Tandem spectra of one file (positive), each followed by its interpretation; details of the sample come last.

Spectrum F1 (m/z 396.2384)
big peaks: 83.0494 [C5H7O+], 95.0493 [C6H7O+], 95.0857 [C7H11+], 121.1013 [C9H13+], 165.0913 [C10H13O2+], 277.1440 [C16H21O4+], 301.1800 [C19H25O3+ (C2H9NO3 lost)], 329.1755 [C20H25O4+ (CH9NO2 lost)], 347.1485, 347.1863 [C20H27O5+ (CH7NO lost)], 361.2015 [C21H29O5+ (H2O + NH3 lost)], 379.1741, 379.2130 [C21H31O6+ (NH3 lost)]. mid-size peaks: 81.0701 [C6H9+], 93.0700 [C7H9+], 107.0857 [C8H11+], 119.0856 [C9H11+], 123.0806 [C8H11O+], 137.0964 [C9H13O+], 139.1119 [C9H15O+], 157.1013 [C12H13+], 159.1169 [C12H15+], 171.1170 [C13H15+], 199.1118 [C14H15O+], 203.1068 [C13H15O2+], 231.1381 [C15H19O2+], 241.1227, 259.1338, 283.1691 [C19H23O2+], 287.1280, 301.1436 [C18H21O4+ (C3H13NO2 lost)], 315.1959 [C20H27O3+ (CH7NO3 lost)], 319.1544 [C18H23O5+ (C3H11NO lost)], 333.1694 [C19H25O5+ (C2H9NO lost)], 343.1906 [C21H27O4+ (2 H2O + NH3 lost)], 361.1634.
Likely formula C21H30O6 ([M+NH4]+, ion C21H34NO6+). tR 8.6 min.

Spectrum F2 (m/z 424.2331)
big peaks: 255.1394, 269.1538, 297.1491 [C19H21O3+], 311.1647 [C20H23O3+], 315.1598 [C19H23O4+], 329.1754 [C20H25O4+ (C2H9NO3 lost)], 347.1487 [C19H23O6+ (C3H11NO lost)], 347.1856 [C20H27O5+ (C2H7NO2 lost)], 357.1699 [C21H25O5+ (CH9NO2 lost)], 375.1425, 375.1807 [C21H27O6+ (CH7NO lost)], 389.1967 [C22H29O6+ (H2O + NH3 lost)], 407.2112. mid-size peaks: 93.0701 [C7H9+], 95.0495 [C6H7O+], 107.0857 [C8H11+], 109.0649 [C7H9O+], 119.0857 [C9H11+], 145.1013 [C11H13+], 149.0966 [C10H13O+], 157.1014 [C12H13+], 159.1170 [C12H15+], 161.0965 [C11H13O+], 171.1166 [C13H15+], 241.1229, 269.1187, 283.1695 [C19H23O2+], 287.1645 [C18H23O3+], 301.1438, 315.1226, 329.1384 [C19H21O5+ (C3H13NO2 lost)], 343.1538 [C20H23O5+ (C2H11NO2 lost)], 343.1914 [C21H27O4+ (CH7NO3 lost)], 361.2015 [C21H29O5+ (CH5NO2 lost)], 371.1840, 407.1674.
Likely formula C22H30O7 ([M+NH4]+, ion C22H34NO7+). tR 8.6 min.

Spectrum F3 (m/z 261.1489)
big peaks: 187.1120 [C13H15O+ (C3H6O2 lost)], 261.1490 [C16H21O3+ (precursor)]. mid-size peaks: 201.1276 [C14H17O+ (C2H4O2 lost)]. small peaks: 83.0494 [C5H7O+], 95.0492 [C6H7O+], 105.0701 [C8H9+], 117.0702 [C9H9+], 119.0858 [C9H11+], 121.0647 [C8H9O+], 131.0857 [C10H11+], 133.1013 [C10H13+], 135.0805 [C9H11O+], 143.0857 [C11H11+], 145.0652 [C10H9O+], 145.1014 [C11H13+], 149.0963 [C10H13O+], 155.0858 [C12H11+], 157.1013 [C12H13+], 159.0807 [C11H11O+], 159.1170 [C12H15+], 160.0886, 161.0963 [C11H13O+], 169.1012 [C13H13+ (C3H8O3 lost)], 172.0882, 173.0964 [C12H13O+ (C4H8O2 lost)], 173.1327 [C13H17+ (C3H4O3 lost)], 177.0912, 183.1170 [C14H15+ (C2H6O3 lost)], 187.0780, 201.0914, 215.1434 [C15H19O+ (CH2O2 lost)], 219.1384 [C14H19O2+ (C2H2O lost)], 229.0873, 229.1226 [C15H17O2+ (CH4O lost)], 243.1380 [C16H19O2+ (H2O lost)], 246.1254.
Level 3: related to the [M+H]+ ion of Leucodin, CC1=C2C(=O)CC(C)=C2C2OC(=O)C(C)C2CC1, with +CH2 (+14.0157 Da). Likely C16H20O3, observed as [M+H]+. The formula is firmer than the structure. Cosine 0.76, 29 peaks. tR 8.7 min.

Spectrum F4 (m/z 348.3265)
big peaks: 348.3266 [C23H42NO+ (precursor)]. mid-size peaks: 91.0544 [C7H7+], 256.2638 [C16H34NO+ (C7H8 lost)]. small peaks: 81.0701, 93.0698, 95.0855, 107.0858, 109.0648, 119.0857 [C9H11+], 121.1016, 129.0547, 133.1012, 141.0916, 157.1012, 160.1120 [C11H14N+], 161.0963, 171.1162, 175.1353, 189.0910, 207.1008, 214.1219, 235.0961, 238.2533 [C16H32N+], 240.2688 [C16H34N+], 267.1207, 274.1447, 285.1486, 285.1851, 288.1288, 303.1599, 313.1435, 313.1805, 316.1559, 330.3148, 331.1546, 331.1906.
The ion is C23H42NO+. Likely class: Benzene and substituted derivatives. tR 8.7 min.

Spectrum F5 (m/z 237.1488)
big peaks: 159.1171 [C12H15+ (C2H6O3 lost)], 205.1226 [C13H17O2+ (CH4O lost)]. mid-size peaks: 177.1276 [C12H17O+ (C2H4O2 lost)]. small peaks: 91.0542, 93.0701, 105.0700, 107.0858, 117.0700, 119.0857, 121.0647, 121.1013 [C9H13+], 131.0857 [C10H11+], 133.1013 [C10H13+], 135.0803, 135.1170, 144.0935, 145.1012, 149.0598, 149.0964, 149.1327, 159.0821, 161.1329, 163.0756, 163.1120, 177.0914 [C11H13O2+ (C3H8O lost)], 179.1066, 187.1119, 219.1383 [C14H19O2+ (H2O lost)], 237.1486 [C14H21O3+ (precursor)].
Likely formula C14H20O3 ([M+H]+, ion C14H21O3+). tR 8.7 min.

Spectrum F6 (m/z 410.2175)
big peaks: 178.1591 [C12H20N+], 255.1385, 315.1595 [C19H23O4+ (C2H9NO3 lost)], 333.1698 [C19H25O5+ (C2H7NO2 lost)], 343.1541 [C20H23O5+ (CH9NO2 lost)], 347.1856 [C20H27O5+ (CH5NO2 lost)], 361.1649 [C20H25O6+ (CH7NO lost)], 375.1801 [C21H27O6+ (H2O + NH3 lost)], 393.1913 [C21H29O7+ (NH3 lost)]. mid-size peaks: 95.0856 [C7H11+], 105.0700 [C8H9+], 107.0858 [C8H11+], 119.0856 [C9H11+], 145.1012 [C11H13+], 157.1015 [C12H13+], 161.0966 [C11H13O+], 171.1170 [C13H15+], 213.1276 [C15H17O+], 227.1437 [C16H19O+], 231.1385 [C15H19O2+], 237.1294, 241.1228, 245.1172 [C15H17O3+], 269.1537 [C18H21O2+], 273.1488 [C17H21O3+], 283.1336 [C18H19O3+], 287.1283, 287.1642 [C18H23O3+], 297.1491 [C19H21O3+], 301.1439 [C18H21O4+], 315.1960 [C20H27O3+ (CH5NO4 lost)], 329.1381 [C19H21O5+ (C2H11NO2 lost)], 329.1752 [C20H25O4+ (CH7NO3 lost)], 343.1918, 357.1680, 375.2184.
The ion is C21H32NO7+. tR 8.7 min.

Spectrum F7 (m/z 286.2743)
big peaks: 268.2637 [C17H34NO+ (H2O lost)]. mid-size peaks: 86.0602 [C4H8NO+], 286.2747 [C17H36NO2+ (precursor)]. small peaks: 85.1014, 100.0758 [C5H10NO+], 104.0706.
Likely formula C17H35NO2 ([M+H]+, ion C17H36NO2+). tR 8.8 min.

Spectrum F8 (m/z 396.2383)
big peaks: 89.0598, 133.0861, 195.1229 [C8H19O5+], 361.2951. mid-size peaks: 83.0857 [C6H11+], 95.0857 [C7H11+], 97.1013 [C7H13+], 111.1169 [C8H15+], 145.1013 [C11H13+], 159.1171 [C12H15+], 177.1122, 231.1384 [C15H19O2+], 241.1227, 255.1386, 259.1338, 273.1487, 283.1696 [C19H23O2+], 287.1641 [C18H23O3+], 301.1434 [C18H21O4+ (C3H13NO2 lost)], 301.1800 [C19H25O3+ (C2H9NO3 lost)], 315.1961 [C20H27O3+ (CH7NO3 lost)], 319.1543 [C18H23O5+ (C3H11NO lost)], 329.1380, 329.1751 [C20H25O4+ (CH9NO2 lost)], 333.1696 [C19H25O5+ (C2H9NO lost)], 333.2066 [C20H29O4+ (CH5NO2 lost)], 343.1909 [C21H27O4+ (2 H2O + NH3 lost)], 347.1488, 347.1862 [C20H27O5+ (CH7NO lost)], 361.1633, 361.2015 [C21H29O5+ (H2O + NH3 lost)], 379.1738, 379.2129 [C21H31O6+ (NH3 lost)], 379.3053. small peaks: 273.1854 [C18H25O2+], 277.1437 [C16H21O4+].
Likely formula C21H30O6 ([M+NH4]+, ion C21H34NO6+). tR 8.8 min.
Ranked candidates for C21H30O6 [M+NH4]+: 0.06 Nigakilactone a, COC1=CC(C)C2CC3OC(=O)CC4C(C)C(O)C(O)C(C2(C)C1=O)C34C; 0.05 COC1CC2(CCC3(O2)C2(CO2)CC2OC(=O)C4(C)CCCC3(C)C24)CO1 (in silico); 0.05 C=C1C2CCC3C(C2)(C(=O)OC2OC(OC)C4C(C)(C)CCC(O)C243)C1O; 0.04 COC1CC2(CCC3(O2)C(C)CC2OC(=O)C4(C)C(=O)CCC3(C)C24)CO1; 0.80 none of these

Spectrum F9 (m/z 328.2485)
big peaks: 158.1177 [C8H16NO2+], 176.1282 [C8H18NO3+]. mid-size peaks: 140.1070 [C8H14NO+], 310.2378 [C18H32NO3+ (H2O lost)], 328.2484 [C18H34NO4+ (precursor)]. small peaks: 79.0545, 81.0701, 84.0445, 93.0700, 95.0856, 98.0601, 98.0965, 99.0805, 107.0856 [C8H11+], 112.1121 [C7H14N+], 123.0805 [C8H11O+], 135.1168 [C10H15+], 141.0910.
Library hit: CC(C)CC1NC(=O)CCCCCCCC(C)OC(=O)CC1O; C18H33NO4; [M+H]+. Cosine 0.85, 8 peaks. tR 8.8 min.

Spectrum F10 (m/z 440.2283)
big peaks: 89.0599 [C4H9O2+], 133.0861 [C6H13O3+], 239.1477, 345.1696 [C20H25O5+ (C2H9NO3 lost)], 391.1754 [C21H27O7+ (CH7NO lost)], 405.1873, 405.3202. mid-size peaks: 83.0858 [C6H11+], 95.0856 [C7H11+], 97.1013 [C7H13+], 107.0857 [C8H11+], 109.1015 [C8H13+], 111.1168 [C8H15+], 119.0856 [C9H11+], 133.1010 [C10H13+], 135.0806 [C9H11O+], 157.1015 [C12H13+], 225.1287, 243.1383 [C16H19O2+], 253.1235, 267.1379, 271.1331, 285.1489, 299.1645 [C19H23O3+], 303.1593 [C18H23O4+], 313.1436 [C19H21O4+], 327.1594 [C20H23O4+], 331.1544 [C19H23O5+], 341.1386 [C20H21O5+ (C2H13NO3 lost)], 355.2270, 359.1487 [C20H23O6+ (C2H11NO2 lost)], 363.1803 [C20H27O6+ (C2H7NO2 lost)], 373.1631, 373.2068, 377.1964 [C21H29O6+ (CH5NO2 lost)], 423.2010 [C22H31O8+ (NH3 lost)].
Likely formula C22H30O8 ([M+NH4]+, ion C22H34NO8+). tR 8.8 min.

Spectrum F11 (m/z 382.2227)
big peaks: 287.1642 [C18H23O3+ (C2H9NO3 lost)], 315.1591 [C19H23O4+ (CH9NO2 lost)], 333.1700 [C19H25O5+ (CH7NO lost)], 347.1857 [C20H27O5+ (H2O + NH3 lost)], 365.1969 [C20H29O6+ (NH3 lost)]. mid-size peaks: 95.0856 [C7H11+], 107.0857 [C8H11+], 119.0855 [C9H11+], 133.1013 [C10H13+], 145.1011 [C11H13+], 157.1011 [C12H13+], 159.1171 [C12H15+], 161.1324 [C12H17+], 171.1169 [C13H15+], 173.0963 [C12H13O+], 185.1331 [C14H17+], 199.1482 [C15H19+], 227.1437, 241.1582 [C17H21O+], 243.1382, 245.1175, 245.1538 [C16H21O2+], 255.1380 [C17H19O2+], 259.1693 [C17H23O2+], 269.1536 [C18H21O2+], 273.1487 [C17H21O3+], 287.1281 [C17H19O4+ (C3H13NO2 lost)], 297.1485 [C19H21O3+ (CH11NO3 lost)], 301.1800 [C19H25O3+ (CH7NO3 lost)], 305.1383 [C17H21O5+ (C3H11NO lost)], 305.1748 [C18H25O4+ (C2H7NO2 lost)], 319.1540 [C18H23O5+ (C2H9NO lost)], 319.1909 [C19H27O4+ (CH5NO2 lost)], 329.1746 [C20H25O4+ (2 H2O + NH3 lost)], 333.1328, 365.1575.
Likely formula C20H28O6 ([M+NH4]+, ion C20H32NO6+). tR 8.8 min.

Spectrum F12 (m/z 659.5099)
big peaks: 81.0702 [C6H9+], 93.0701 [C7H9+], 95.0857 [C7H11+], 104.1072 [C5H14NO+], 105.0699 [C8H9+], 107.0857 [C8H11+], 109.1014 [C8H13+], 121.1014 [C9H13+], 131.0856 [C10H11+], 133.1015 [C10H13+], 135.1171 [C10H15+], 149.1325 [C11H17+], 184.0737 [C5H15NO4P+]. mid-size peaks: 79.0547 [C6H7+], 86.0966 [C5H12N+], 91.0543 [C7H7+], 95.0492 [C6H7O+], 97.0648 [C6H9O+], 117.0701 [C9H9+], 119.0858 [C9H11+], 123.1171 [C9H15+], 124.9999 [C2H6O4P+], 125.0601 [C7H9O2+], 133.0648 [C9H9O+], 145.1015 [C11H13+], 147.1172 [C11H15+], 159.1170 [C12H15+], 161.1326 [C12H17+], 163.1483 [C12H19+], 171.1170 [C13H15+], 173.1328 [C13H17+], 269.1285, 369.3519, 387.3628 [C27H47O+], 519.4188 [C29H60O5P+], 537.4323 [C32H60NO3P+•].
sphingomyelin; SM 31:2;O2; C36H71N2O6P; [M+H]+. Only the total of carbons and double bonds is known. tR 8.9 min.

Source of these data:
Source given for the study: Ocean Environmental Samples
Instrument: Q Exactive
Study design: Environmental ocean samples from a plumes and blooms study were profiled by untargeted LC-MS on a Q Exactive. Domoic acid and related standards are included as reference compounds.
Method: Q Exactive LC-MS
Data set: 220420 PlumesBlooms EnvMetabOrbi
Repository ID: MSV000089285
